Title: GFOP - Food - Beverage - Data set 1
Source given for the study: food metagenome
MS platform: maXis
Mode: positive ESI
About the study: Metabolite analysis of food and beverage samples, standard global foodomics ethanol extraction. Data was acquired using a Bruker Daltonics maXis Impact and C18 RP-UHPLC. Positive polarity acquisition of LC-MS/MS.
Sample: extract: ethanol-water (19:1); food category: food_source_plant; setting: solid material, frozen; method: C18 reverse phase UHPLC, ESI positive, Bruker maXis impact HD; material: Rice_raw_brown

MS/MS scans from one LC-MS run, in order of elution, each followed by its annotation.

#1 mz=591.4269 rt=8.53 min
high (> 50 %): 411.3625 [C29H47O+] | mid (10–50 %): 589.4286,412.3669 | low (≤ 10 %): 413.3700,429.3703,591.4324,504.3483,339.2200,393.3574
Result: Ion C35H59O7+, likely [M+H]+ of C35H58O7; structure open. Confidence 0.95.
Possible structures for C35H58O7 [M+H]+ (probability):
CCC(CCC(C)C1CCC2C3C(=O)C=C4CC(OC5OC(CO)C(O)C(O)C5O)CCC4(C)C3CCC12C)C(C)C 47%
none of these 53%

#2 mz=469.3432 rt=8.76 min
high (> 50 %): 188.0710 [C11H10NO2+] | mid (10–50 %): 159.0900,146.0606 [C9H8NO+],205.0965 | low (≤ 10 %): 132.0827,189.0700 [C15H9+],170.0593,109.1004
Result: Composition C29H45N2O3+; not identified further. Confidence 1.00.

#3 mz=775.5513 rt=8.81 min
high (> 50 %): 603.5338 [C39H71O4+] | mid (10–50 %): 604.5377,184.0730 [C9H12O4+•],195.0052 [C5H8O6P+],339.2911 [C21H39O3+] | low (≤ 10 %): 265.2534 [C18H33O+],605.5422,631.5640,247.2413,632.5784,121.1006 [C9H13+],340.2854,109.1015,772.5175,135.1182,149.1324,95.0884,196.0060,125.0013,81.0707,185.0694,83.0860,633.5752,93.0675
Result: Ion C42H80O10P+, likely [M+H]+ of C42H79O10P; structure open. Confidence 0.96.

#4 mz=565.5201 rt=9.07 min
high (> 50 %): 265.2526 [C18H33O+] | mid (10–50 %): 247.2425 [C18H31+],135.1165 [C10H15+],266.2554,149.1317,121.1014 [C9H13+],283.2625 [C18H35O2+],529.4958,153.1265,191.1793 [C14H23+],163.1485 [C12H19+] | low (≤ 10 %): 139.1106,167.1437 [C11H19O+],248.2451,177.1630,109.1014 [C8H13+],111.1174 [C8H15+],181.1603,97.1024,125.0959 [C8H13O+],284.2947,195.1752 [C13H23O+],209.1908 [C14H25O+],151.1483 [C11H19+],123.1175 [C9H15+],111.0814 [C7H11O+],83.0873,530.5034,185.1555,165.1633 [C12H21+],85.1019 [C6H13+],107.0862 [C8H11+],199.1699 [C12H23O2+],137.1326 [C10H17+],95.0871,171.1375
Result: Composition C36H69O4+; not identified further. Confidence 1.00.

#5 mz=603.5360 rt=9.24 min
high (> 50 %): 383.3685 [C28H47+],603.5345 [C39H71O4+ precursor] | mid (10–50 %): 138.0556,147.1171 [C11H15+],135.1187,384.3712,265.2534 [C18H33O+],168.0657,204.0878,161.1325 [C12H17+],149.1313,247.2446,109.1011 [C8H13+],186.0761,121.1022 [C9H13+],123.1189 | low (≤ 10 %): 177.0590,243.2109 [C18H27+],81.0720,97.1017 [C7H13+],126.0527,151.1454,95.0859 [C7H11+],144.0670,175.1467,162.1363,215.1758,301.2803,137.1285
Result: Composition C39H71O4+; not identified further. Confidence 0.93.

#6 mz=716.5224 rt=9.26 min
high (> 50 %): 575.5032 [C37H67O4+],576.5074 | mid (10–50 %): 577.5101 | low (≤ 10 %): 578.5240,95.0867 [C7H11+],263.2369 [C18H31O+],264.2364,306.2809 [C20H36NO+],239.2374 [C16H31O+],337.2790,313.2792,282.2769,617.5069,304.2659,109.1033,85.1027
Result: PE 34:2, C39H74NO8P, [M+H]+; phosphatidylethanolamine by its class-specific fragments.

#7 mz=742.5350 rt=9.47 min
high (> 50 %): 601.5196 [C39H69O4+],306.2811 [C20H36NO+] | mid (10–50 %): 602.5232,605.5463,603.5319,308.2937 | low (≤ 10 %): 606.5547,307.2805,265.2525 [C18H33O+],604.5375,339.2915 [C21H39O3+],184.0727,263.2376 [C18H31O+],135.1183,599.5085,149.1330,81.0702,575.5015,109.1039,309.3033,247.2420,603.4751,601.4103,600.5099,337.2671,151.1523,95.0849,153.1313,93.0702,137.1313,304.2608,305.2716
Result: Composition C41H77NO8P+; not identified further. Confidence 0.99.

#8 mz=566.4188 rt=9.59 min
high (> 50 %): 425.4001 [C27H53O3+] | mid (10–50 %): 426.4056,394.4043 [C26H52NO+] | low (≤ 10 %): 282.2785 [C18H36NO+],155.0106 [C3H8O5P+],427.4042,173.0231,310.3081,395.4067,546.4905,547.4918,216.0637,198.0515,281.2944,564.4946,95.0869,505.3608,564.4286
Result: Level 3: LPE 24:0 | C29H60NO7P | [M+H]+. The spectrum gives chain length, not branching or attachment site.

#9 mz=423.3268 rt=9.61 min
high (> 50 %): 165.0911 [C10H13O2+] | mid (10–50 %): 149.1337 [C11H17+],205.1247,121.1008 [C9H13+],191.1069 [C12H15O2+],107.0862 [C8H11+],135.1166 [C10H15+],81.0715 | low (≤ 10 %): 123.1174 [C9H15+],95.0851 [C7H11+],109.1018 [C8H13+],231.1353,177.0918 [C11H13O2+],217.1208,166.0909,189.0965,203.1060,216.1158,147.1151,149.0953,205.1982,175.1137,177.1651 [C13H21+],203.1422,423.3236 [C29H43O2+ precursor],137.0971 [C9H13O+],119.0871,93.0694 [C7H9+],243.1343,203.1774,202.1001,133.1042,173.1321 [C13H17+],219.1356,173.0975,139.0737
Result: Composition C29H43O2+; not identified further. Likely class: Prenol lipids. Confidence 1.00.
Possible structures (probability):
Vatiquinone, CC(C)=CCCC(C)=CCCC(C)=CCCC(C)(O)CCC1=C(C)C(=O)C(C)=C(C)C1=O as [M+H-H2O]+ 30%
CC(C)=CCCC(C)=CC=CC(C)=CCCC1(C)CCc2c(C)c(O)c(C)c(C)c2O1 as [M+H]+ 10%
none of these 60%

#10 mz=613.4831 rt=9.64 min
high (> 50 %): 613.4832 [C39H65O5+ precursor] | mid (10–50 %): 335.2591 [C21H35O3+],261.2215 [C18H29O+],335.2217 [C20H31O4+],595.4690,259.2042,147.1173 [C11H15+],336.2620,337.2739 [C21H37O3+],135.1164 [C10H15+],317.2094,121.1018 [C9H13+] | low (≤ 10 %): 161.1344,149.1322 [C11H17+],159.1175 [C12H15+],596.4824 [C39H64O4+•],262.2257,133.1010 [C10H13+],123.1167 [C9H15+],109.1009 [C8H13+],119.0861 [C9H11+],95.0866 [C7H11+],333.2474,137.1322 [C10H17+],107.0872,201.1660,163.1499,243.2143,81.0705 [C6H9+],145.1010 [C11H13+],611.4174,173.1329 [C13H17+],521.4442,105.0707 [C8H9+],177.1651 [C13H21+],539.4375
Result: Ion C39H65O5+, likely [M+H]+ of C39H64O5; structure open. Likely class: Glycerolipids. Confidence 0.92.

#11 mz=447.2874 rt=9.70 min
high (> 50 %): 187.0365 [C9H8NaO3+] | mid (10–50 %): 447.2851 [C28H40NaO3+ precursor],188.0408 | low (≤ 10 %): 445.2431
Result: Ion C28H40NaO3+, likely [M+Na]+ of C28H40O3; structure open. Confidence 0.91.

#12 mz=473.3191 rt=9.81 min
high (> 50 %): 361.1931 [C21H30O3P+] | mid (10–50 %): 305.1308 [C17H22O3P+],362.1974,417.2558 [C25H38O3P+ (loss of C4H8)],249.0673 [C13H14O3P+] | low (≤ 10 %): 306.1340,418.2592,473.3148 [C29H46O3P+ precursor],363.2006,250.0712,173.0369
Result: Ion C29H46O3P+, likely [M+H]+ of C29H45O3P; structure open. Confidence 0.94.
Possible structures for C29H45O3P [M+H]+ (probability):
CC(C)(C)c1ccc(OP(C)(=O)Oc2ccc(C(C)(C)C)cc2C(C)(C)C)c(C(C)(C)C)c1 25%
bis(2,4-ditert-butylphenyl) methyl phosphite, COP(Oc1ccc(C(C)(C)C)cc1C(C)(C)C)Oc1ccc(C(C)(C)C)cc1C(C)(C)C 14%
Cc1cc(C(C)(C)C)c(OP(O)Oc2ccc(C(C)(C)C)cc2C(C)(C)C)c(C(C)(C)C)c1 11%
none of these 50%

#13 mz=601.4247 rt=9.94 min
high (> 50 %): 177.0546 [C10H9O3+] | mid (10–50 %): 407.3676 [C30H47+],163.1480 [C12H19+],135.1178 [C10H15+],145.0298,408.3718,201.1635 [C15H21+],187.1464,149.1315,178.0566 | low (≤ 10 %): 121.1008 [C9H13+],147.1168 [C11H15+],95.0877,109.1016 [C8H13+],227.1774,133.1014 [C10H13+],175.1462,265.2538 [C18H33O+],107.0836,195.0676,219.2130,137.1315,123.1172 [C9H15+],161.1336 [C12H17+],203.1828,189.1631,119.0859 [C9H11+],255.2104 [C19H27+],241.1963 [C18H25+],215.1794 [C16H23+],145.1027,159.1196,297.2592,257.2303,173.1333,177.1669
Result: Composition C40H57O4+; not identified further. Confidence 0.96.

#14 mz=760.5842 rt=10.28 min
high (> 50 %): 184.0737 [C5H15NO4P+] | mid (10–50 %): 756.9924,757.4969 | low (≤ 10 %): 760.5851,185.0752,758.0019,758.5036,756.4944,758.5832,575.5075,337.2744,598.5380,164.0048,186.0804,124.9982
Result: phosphatidylcholine; PC 34:1; C42H82NO8P; [M+H]+.

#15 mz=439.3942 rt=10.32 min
high (> 50 %): 149.1332 [C11H17+],135.1171 [C10H15+],147.1167 [C11H15+],121.1010 [C9H13+],109.1017 [C8H13+],161.1331 [C12H17+],163.1472,123.1175 [C9H15+],133.1008 [C10H13+],107.0862 [C8H11+],95.0869,175.1484 [C13H19+] | mid (10–50 %): 145.1017 [C11H13+],137.1326 [C10H17+],119.0856 [C9H11+],105.0700 [C8H9+],189.1630,177.1649 [C13H21+],439.3935 [C31H51O+ precursor],187.1492 [C14H19+],159.1161,93.0714,201.1646 [C15H21+],203.1757,215.1819,219.2099,173.1331 [C13H17+],81.0710 [C6H9+],421.3891,83.0860 [C6H11+],231.2110 [C17H27+],217.1938,97.1019 [C7H13+],207.1748 [C14H23O+],191.1799 [C14H23+],148.1209
Result: Composition C31H51O+; not identified further. Likely class: Prenol lipids. Confidence 1.00.

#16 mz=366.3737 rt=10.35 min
high (> 50 %): 144.1387 [C8H18NO+] | mid (10–50 %): 256.2610,242.2842 [C16H36N+],95.0861 [C7H11+]
Result: Composition C24H48NO+; not identified further. Confidence 0.94.

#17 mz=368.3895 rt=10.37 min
high (> 50 %): 368.3904 [C24H50NO+ precursor] | mid (10–50 %): 144.1393 [C8H18NO+] | low (≤ 10 %): 145.1384
Result: Composition C24H50NO+; not identified further. Confidence 0.94.
Possible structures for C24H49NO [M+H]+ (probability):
N-hexadecyloctanamide, CCCCCCCCCCCCCCCCNC(=O)CCCCCCC 7%
N-hexadecyl-2-propylpentanamide, CCCCCCCCCCCCCCCCNC(=O)C(CCC)CCC 3%
none of these 90%

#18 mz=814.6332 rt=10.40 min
high (> 50 %): 184.0734 [C5H15NO4P+] | mid (10–50 %): 814.6310 [C46H89NO8P+ precursor] | low (≤ 10 %): 185.0760
Result: Ion C46H89NO8P+, likely [M+H]+ of C46H88NO8P; structure open. Likely class: Glycerophospholipids. Confidence 1.00.
